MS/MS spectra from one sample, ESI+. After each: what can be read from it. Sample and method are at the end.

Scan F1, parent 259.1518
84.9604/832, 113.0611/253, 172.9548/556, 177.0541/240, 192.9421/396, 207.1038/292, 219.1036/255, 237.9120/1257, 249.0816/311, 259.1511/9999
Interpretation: Not annotated. RT = 2.1 min

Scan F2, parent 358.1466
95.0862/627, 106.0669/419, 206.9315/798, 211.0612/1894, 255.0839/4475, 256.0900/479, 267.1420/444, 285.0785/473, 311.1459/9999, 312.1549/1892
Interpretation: Unknown. RT = 3.2 min

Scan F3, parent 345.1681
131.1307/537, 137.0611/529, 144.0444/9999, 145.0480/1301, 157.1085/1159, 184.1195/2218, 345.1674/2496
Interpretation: Ion C16H21N6O3+, likely [M+H]+ of C16H20N6O3; structure open. Likely class: Indoles and derivatives. RT = 2.1 min.
Possible structures for C16H20N6O3 [M+H]+ (probability): N=C(NO)C(=N)NCCCCNC(=O)C(=O)c1c[nH]c2ccccc12 (in silico) (0.13); N=C(N)NCCCCNC(=O)C(=NO)C(=O)c1c[nH]c2ccccc12 (in silico) (0.06); other (0.81)
Fragment ions: 144.0444 C9H6NO+; 157.1085 C6H13N4O+; 184.1195 C7H14N5O+; 345.1674 C16H21N6O3+ (precursor)

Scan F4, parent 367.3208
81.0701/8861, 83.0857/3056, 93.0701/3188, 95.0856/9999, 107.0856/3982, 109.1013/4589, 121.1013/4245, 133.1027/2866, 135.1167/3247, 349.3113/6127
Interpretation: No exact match. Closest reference: FA 20:2 ([M+H]+ 309.2788), shifted by +58.0419 (+C3H6O). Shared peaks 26, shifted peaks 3. Likely C23H42O3, observed as [M+H]+. Treat the relationship as a lead only. RT = 4.9 min.
Fragment ions: 81.0701 C6H9+; 83.0857 C6H11+; 93.0701 C7H9+; 95.0856 C7H11+; 107.0856 C8H11+; 109.1013 C8H13+; 121.1013 C9H13+; 135.1167 C10H15+; 349.3113 C23H41O2+ (loss of H2O)

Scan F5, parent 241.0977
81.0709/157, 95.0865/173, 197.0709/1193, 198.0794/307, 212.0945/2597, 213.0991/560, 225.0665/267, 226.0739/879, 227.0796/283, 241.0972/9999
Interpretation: Formula only (level 4): C14H12N2O2, [M+H]+. RT = 3.2 min.
Fragment ions: 81.0709 C6H9+; 197.0709 C12H9N2O+ (loss of C2H4O); 198.0794 C12H10N2O+•; 212.0945 C13H12N2O+•; 225.0665 C13H9N2O2+ (loss of CH4); 226.0739 C13H10N2O2+•; 241.0972 C14H13N2O2+ (precursor)

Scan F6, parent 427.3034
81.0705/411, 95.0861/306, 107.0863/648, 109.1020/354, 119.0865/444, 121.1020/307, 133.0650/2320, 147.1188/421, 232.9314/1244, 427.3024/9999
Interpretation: Ion C22H44NaO6+, likely [M+Na]+ of C22H44O6; structure open. This ion alone may not settle the call. RT = 4.3 min.
Fragment ions: 81.0705 C6H9+; 95.0861 C7H11+; 107.0863 C8H11+; 109.1020 C8H13+; 119.0865 C9H11+; 121.1020 C9H13+; 133.0650 C9H9O+; 427.3024 C22H44NaO6+ (precursor)

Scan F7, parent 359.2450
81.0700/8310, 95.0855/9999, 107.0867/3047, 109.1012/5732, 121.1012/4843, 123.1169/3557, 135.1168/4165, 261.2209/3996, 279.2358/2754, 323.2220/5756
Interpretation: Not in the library, but it fragments like 8-hydroxy-8-(3-octyloxiran-2-yl)octanoic acid (CCCCCCCCC1OC1C(O)CCCCCCC(=O)O) offset by +43.9898 = +CO2. 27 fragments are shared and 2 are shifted. Likely C19H34O6, observed as [M+H]+. Treat the relationship as a lead only. RT = 4.6 min.
Fragment ions: 81.0700 C6H9+; 95.0855 C7H11+; 109.1012 C8H13+; 121.1012 C9H13+; 123.1169 C9H15+; 135.1168 C10H15+; 261.2209 C18H29O+ (loss of CH6O5); 323.2220 C19H31O4+ (loss of 2 H2O)

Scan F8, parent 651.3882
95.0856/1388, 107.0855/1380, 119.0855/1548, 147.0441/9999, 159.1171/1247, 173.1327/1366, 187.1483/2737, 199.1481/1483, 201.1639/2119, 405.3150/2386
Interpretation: Ion C39H55O8+, likely [M+H]+ of C39H54O8; structure open. RT = 4.9 min.
Fragment ions: 95.0856 C7H11+; 107.0855 C8H11+; 119.0855 C9H11+; 147.0441 C9H7O2+; 159.1171 C12H15+; 173.1327 C13H17+; 187.1483 C14H19+; 199.1481 C15H19+; 201.1639 C15H21+; 405.3150 C29H41O+

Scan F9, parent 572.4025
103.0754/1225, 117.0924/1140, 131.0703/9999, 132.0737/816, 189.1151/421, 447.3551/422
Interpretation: Ion C27H58NO11+, likely [M+NH4]+ of C27H54O11; structure open. RT = 4.2 min.
Possible structures for C27H54O11 [M+NH4]+ (probability): CC(O)COC(C)COC(C)COC(C)COC(C)COC(C)COC(C)COC(C)COC(C)C(=O)O (in silico) (0.21); CC(O)COC(C)COC(C)COC(C)C(=O)OC(C)COC(C)COC(C)COC(C)COC(C)CO (0.06); CC(O)COC(C)COC(C)COC(C)COC(C)COC(C)COC(C)COC(C)COCCC(=O)O (0.04); other (0.69)
Fragment ions: 103.0754 C5H11O2+; 131.0703 C6H11O3+

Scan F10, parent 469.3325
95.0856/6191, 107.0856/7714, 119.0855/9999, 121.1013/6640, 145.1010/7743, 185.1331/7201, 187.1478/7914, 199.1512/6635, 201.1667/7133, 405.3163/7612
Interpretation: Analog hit: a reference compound | C=C(C)C1CCC2(C(=O)O)CCC3(C)C(CCC4C5(C)CCC(=O)C(C)(C)C5C(O)CC43C)C12 | [M+H]+ | delta -2.0157 | -H2. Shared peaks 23, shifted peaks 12. That gives C30H44O4 ([M+H]+). Suggests two fewer hydrogens (one more ring or double bond). Treat the relationship as a lead only. RT = 4.0 min.
Fragment ions: 95.0856 C7H11+; 107.0856 C8H11+; 119.0855 C9H11+; 121.1013 C9H13+; 145.1010 C11H13+; 185.1331 C14H17+; 187.1478 C14H19+; 405.3163 C29H41O+ (loss of CH2O2 + H2O)

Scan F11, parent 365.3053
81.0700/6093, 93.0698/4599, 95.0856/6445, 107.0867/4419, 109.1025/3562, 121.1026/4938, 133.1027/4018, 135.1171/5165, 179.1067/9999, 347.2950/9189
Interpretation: The ion is C23H41O3+. RT = 4.5 min.
Fragment ions: 81.0700 C6H9+; 93.0698 C7H9+; 95.0856 C7H11+; 135.1171 C10H15+; 179.1067 C11H15O2+; 347.2950 C23H39O2+ (loss of H2O)

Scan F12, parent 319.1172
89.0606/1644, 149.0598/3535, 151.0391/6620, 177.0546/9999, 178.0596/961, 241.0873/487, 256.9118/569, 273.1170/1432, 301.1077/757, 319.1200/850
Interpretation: Ion C17H19O6+, likely [M+H]+ of C17H18O6; structure open. RT = 2.5 min.
Possible structures for C17H18O6 [M+H]+ (probability): COc1cc(C(=O)C(CO)c2ccc(O)c(OC)c2)ccc1O (0.41); Erone, COc1cc(C(=O)C(CO)Oc2ccccc2OC)ccc1O (0.18); COc1ccc(C(=O)C(O)Cc2ccc(O)c(OC)c2)c(O)c1 (0.07); COc1ccc(O)c(C(=O)C(CO)c2ccc(OC)c(O)c2)c1 (0.04); other (0.30)
Fragment ions: 89.0606 C4H9O2+; 149.0598 C9H9O2+; 151.0391 C8H7O3+; 177.0546 C10H9O3+; 241.0873 C15H13O3+ (loss of C2H6O3); 301.1077 C17H17O5+ (loss of H2O); 319.1200 C17H19O6+ (precursor)

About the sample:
Source: Zea mays with Bacillus subtilis
Acquired on: Q-Exactive
Preparation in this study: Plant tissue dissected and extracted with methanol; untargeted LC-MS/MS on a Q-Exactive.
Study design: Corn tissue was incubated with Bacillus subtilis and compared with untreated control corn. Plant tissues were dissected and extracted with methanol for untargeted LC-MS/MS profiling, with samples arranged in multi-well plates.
Material: corn plant tissue
Extract: methanol
Treatment: Bacillus subtilis inoculation
Study: Corn-Bacillus Interaction V
Keywords: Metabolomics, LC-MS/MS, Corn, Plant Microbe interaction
